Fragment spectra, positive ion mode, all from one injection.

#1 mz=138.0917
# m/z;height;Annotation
55.0547;18.4;C4H7+ loss of C4H5NO
69.0338;100.0;C4H5O+ loss of C4H7N
72.0812;56.0;C4H10N+ loss of C4H2O
85.0285;17.9;
95.0856;64.9;C7H11+ loss of HNCO
97.0654;51.3;C6H9O+ loss of C2H3N
98.0965;79.0;
111.9687;18.6;
121.1014;32.5;
123.0807;29.9;
Result: Ion formula C8H12NO+; adduct and structure open. It comes off at 3.1 min.

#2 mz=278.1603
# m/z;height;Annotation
57.0340;13.5;C3H5O+
69.0702;16.7;C5H9+
97.0650;96.2;C6H9O+ loss of C6H15NO5
101.0599;17.1;C5H9O2+ loss of C7H15NO4
113.0600;11.1;C6H9O2+ loss of C6H15NO4
115.0757;100.0;C6H11O2+ loss of C6H13NO4
123.0811;14.5;C8H11O+ loss of C4H13NO5
125.0601;32.5;C7H9O2+ loss of C5H15NO4
131.0498;13.0;C9H7O+ loss of C3H17NO5
165.0912;11.8;C10H13O2+ loss of C2H11NO4
Result: Ion C12H24NO6+, likely [M+NH4]+ of C12H20O6; structure open. It comes off at 3.0 min.

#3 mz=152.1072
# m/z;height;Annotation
59.0734;4.4;
93.0701;4.3;C7H9+ loss of C2H5NO
96.0444;18.8;C5H6NO+ loss of C4H8
107.0856;5.2;C8H11+ loss of CH3NO
110.0603;8.7;C6H8NO+ loss of C3H6
124.0760;11.2;C7H10NO+ loss of C2H4
124.1126;7.9;C8H14N+ loss of CO
128.0199;10.7;
129.0209;4.3;
152.1073;100.0;precursor
Result: Ion formula C9H14NO+; adduct and structure open. It comes off at 3.1 min.

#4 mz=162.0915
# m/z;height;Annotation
58.0292;5.5;C2H4NO+ loss of C8H8
84.9600;1.6;
103.0544;4.8;C8H7+ loss of C2H5NO
105.0337;6.6;C7H5O+ loss of C3H7N
105.0701;5.0;C8H9+ loss of C2H3NO
116.0707;3.2;
120.0806;2.2;
131.0495;100.0;C9H7O+ loss of CH5N
132.0528;3.3;
162.0915;79.7;precursor
Result: Ion formula C10H12NO+; adduct and structure open. It comes off at 3.1 min.

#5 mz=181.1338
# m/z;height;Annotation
72.0810;6.5;C4H10N+ loss of C6H7NO
80.0499;5.4;C5H6N+ loss of C5H11NO
121.1014;12.9;C9H13+ loss of CH4N2O
123.0444;4.6;
123.0807;100.0;C8H11O+ loss of C2H6N2
124.0841;5.1;
136.1126;11.6;C9H14N+ loss of CH3NO
139.0872;7.7;C7H11N2O+ loss of C3H6
164.1073;65.5;C10H14NO+ loss of NH3
181.1341;60.2;precursor
Result: Ion formula C10H17N2O+; adduct and structure open. It comes off at 3.0 min.

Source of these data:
Organism or sample type: Homo sapiens
Acquired on: Q Exactive
Method: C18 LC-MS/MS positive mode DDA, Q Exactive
Treatment: hydrogen peroxide bleaching
Material: tooth crown (enamel and dentin)
Data set: phase 3 300 human teeth samples
MassIVE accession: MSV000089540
